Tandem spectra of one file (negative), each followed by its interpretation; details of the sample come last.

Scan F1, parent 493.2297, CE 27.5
493.2291 100 C22H37O12- precursor
59.0139 57 C2H3O2-
183.1028 46 C10H15O3-
139.1130 30 C9H15O-
71.0139 18 C3H3O2-
101.0245 12 C4H5O3-
89.0246 12 C3H5O3-
125.0246 12 C6H5O3-
137.0246 12 C7H5O3-
169.0144 11 C7H5O5-
Call: The ion is C22H37O12-. Estimated probability 1.00.

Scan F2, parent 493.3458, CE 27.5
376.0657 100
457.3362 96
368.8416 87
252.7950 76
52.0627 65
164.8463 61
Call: No annotation.

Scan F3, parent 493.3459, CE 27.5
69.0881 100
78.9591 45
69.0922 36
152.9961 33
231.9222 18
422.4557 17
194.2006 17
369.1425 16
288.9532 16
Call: No annotation.

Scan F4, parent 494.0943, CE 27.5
61.9883 100
125.0248 12 C6H5O3-
169.0140 9 C7H5O5-
123.0454 9 C7H7O2-
183.1025 8
431.0990 7
59.0139 7 C2H3O2-
168.0065 7
71.0139 6 C3H3O2-
164.0478 5
Call: The ion is best explained as C21H20NO13-.

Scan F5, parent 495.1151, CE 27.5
181.0508 100 C9H9O4-
495.1148 94 C22H23O13- precursor
169.0145 49 C7H5O5-
125.0246 36 C6H5O3-
137.0608 34 C8H9O2-
343.1027 23 C15H19O9-
313.0568 23 C13H13O9-
59.0137 12 C2H3O2-
109.0297 9 C6H5O2-
135.0453 9 C8H7O2-
Call: The ion is C22H23O13-. Estimated probability 1.00.

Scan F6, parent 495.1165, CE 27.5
181.0507 100 C9H9O4-
495.1143 87 C22H23O13- precursor
169.0144 45 C7H5O5-
125.0245 38 C6H5O3-
137.0609 33 C8H9O2-
319.0357 32
313.0565 23 C13H13O9-
343.1036 23 C15H19O9-
59.0138 20 C2H3O2-
151.0038 16
Call: The ion is C22H23O13-. Estimated probability 1.00.

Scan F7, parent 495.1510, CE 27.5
495.1545 100 C23H27O12- precursor
169.0144 60 C7H5O5-
125.0245 52 C6H5O3-
166.0636 19
123.0089 16
313.0569 15 C13H13O9-
107.0140 10
151.0038 9
139.0040 7
151.0401 7
Call: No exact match. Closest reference: Eucalmaidin B, CC(C)(O)C1CC=C(C(=O)OCC2OC(Oc3c(O)cc(C(=O)O)cc3O)C(O)C(O)C2O)CC1 ([M-H]- 497.1664), shifted by -2.0157 (-H2). (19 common, 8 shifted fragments) Ion C23H27O12-, neutral C23H28O12. The link is tentative.

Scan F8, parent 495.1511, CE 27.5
495.1510 100 C23H27O12- precursor
108.0218 96 C6H4O2-•
152.0116 88 C7H4O4-•
109.0297 65 C6H5O2-
451.1606 39 C22H27O10- loss of CO2
153.0196 31 C7H5O4-
193.0508 9 C10H9O4-
85.0295 8 C4H5O2-
71.0138 8 C3H3O2-
59.0139 8 C2H3O2-
Call: Ion C23H27O12-, likely [M-H]- of C23H28O12; structure open. Estimated probability 0.98.

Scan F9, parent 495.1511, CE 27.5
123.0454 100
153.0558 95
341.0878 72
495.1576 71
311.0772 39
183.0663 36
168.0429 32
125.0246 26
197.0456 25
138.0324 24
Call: No confident match or formula.

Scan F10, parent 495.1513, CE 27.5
108.0218 100 C6H4O2-•
152.0116 93 C7H4O4-•
495.1521 87 C23H27O12- precursor
109.0297 72 C6H5O2-
451.1607 38 C22H27O10- loss of CO2
153.0196 30 C7H5O4-
71.0138 12 C3H3O2-
85.0295 9 C4H5O2-
315.0716 9 C13H15O9-
61.9884 8
Call: Ion C23H27O12-, likely [M-H]- of C23H28O12; structure open. Estimated probability 0.98.

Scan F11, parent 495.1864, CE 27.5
164.0480 100 C9H8O3-•
179.0713 64 C10H11O3-
149.0245 42 C8H5O3-
59.0138 34 C2H3O2-
71.0139 23 C3H3O2-
89.0245 21 C3H5O3-
135.0455 17 C8H7O2-
61.9883 13
101.0244 12 C4H5O3-
125.0246 10 C6H5O3-
Call: The ion is C24H31O11-. Estimated probability 1.00.

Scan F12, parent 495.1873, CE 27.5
164.0480 100 C9H8O3-•
179.0713 73 C10H11O3-
149.0245 44 C8H5O3-
59.0138 35 C2H3O2-
89.0245 23 C3H5O3-
71.0139 20 C3H3O2-
135.0453 17 C8H7O2-
101.0246 12 C4H5O3-
119.0352 11 C4H7O4-
113.0247 8 C5H5O3-
Call: Ion C24H31O11-, likely [M-H]- of C24H32O11; structure open. Estimated probability 0.99.

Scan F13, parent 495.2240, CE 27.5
59.0138 100 C2H3O2-
495.2239 93 C25H35O10- precursor
183.1028 29 C10H15O3-
139.1131 21 C9H15O-
181.1234 12 C11H17O2-
477.2131 10 C25H33O9- loss of H2O
71.0139 8 C3H3O2-
101.0244 7 C4H5O3-
73.0295 5 C3H5O2-
225.1136 5 C12H17O4-
Call: Ion C25H35O10-, likely [M-H]- of C25H36O10; structure open. Estimated probability 0.84.

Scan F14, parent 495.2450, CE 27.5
495.2443 100 C22H39O12- precursor
71.0139 47 C3H3O2-
59.0139 38 C2H3O2-
101.0245 38 C4H5O3-
85.0296 23 C4H5O2-
139.0403 23 C7H7O3-
113.0247 18 C5H5O3-
73.0295 15 C3H5O2-
333.1917 15 C16H29O7-
89.0245 12 C3H5O3-
Call: The ion is C22H39O12-. Estimated probability 1.00.

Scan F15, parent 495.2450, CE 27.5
435.2238 100 C20H35O10- loss of C2H4O2
289.1660 96 C14H25O6-
59.0138 83 C2H3O2-
101.0245 53 C4H5O3-
71.0138 48 C3H3O2-
85.0296 28 C4H5O2-
73.0295 26 C3H5O2-
113.0246 20 C5H5O3-
161.0457 20 C6H9O5-
83.0140 20 C4H3O2-
Call: The ion is C22H39O12-. Estimated probability 1.00.

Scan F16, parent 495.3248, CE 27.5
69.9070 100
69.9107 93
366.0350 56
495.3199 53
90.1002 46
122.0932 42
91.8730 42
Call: Unassigned.

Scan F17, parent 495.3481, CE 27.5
495.3484 100 C32H47O4- precursor
59.0138 33 C2H3O2-
449.3426 9 C31H45O2- loss of CH2O2
481.3372 1
465.3017 1
450.3453 1
433.3116 1
Call: The ion is C32H47O4-. Estimated probability 0.97.

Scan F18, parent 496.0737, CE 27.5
61.9884 100
300.0278 65 C15H8O7-•
433.0776 64
164.0481 53 C9H8O3-•
59.0138 42 C2H3O2-
179.0713 35 C10H11O3-
271.0245 33
71.0138 29 C3H3O2-
89.0246 25 C3H5O3-
149.0242 23 C8H5O3-
Call: Level 4: C20H18NO14-.

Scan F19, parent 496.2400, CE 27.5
453.2343 100 C20H37O11- loss of HNCO
307.1764 52 C14H27O7-
59.0138 33 C2H3O2-
71.0139 32 C3H3O2-
101.0243 32 C4H5O3-
169.0141 24 C7H5O5-
125.0245 22 C6H5O3-
113.0246 17 C5H5O3-
73.0296 17 C3H5O2-
61.9883 17
Call: Ion formula probably C21H38NO12-. Estimated probability 0.81.

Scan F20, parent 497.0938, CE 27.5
169.0144 100 C7H5O5-
125.0246 94 C6H5O3-
183.0663 44 C9H11O4-
313.0570 36 C13H13O9-
168.0429 33 C8H8O4-•
138.0325 22 C7H6O3-•
123.0089 19
168.0065 19 C7H4O5-•
437.0731 18 C19H17O12- loss of C2H4O2
183.0305 17 C8H7O5-
Call: The ion is C21H21O14-. Estimated probability 1.00.

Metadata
Organism listed for the study: Callistemon rigidus
Acquired on: Q Exactive
Study: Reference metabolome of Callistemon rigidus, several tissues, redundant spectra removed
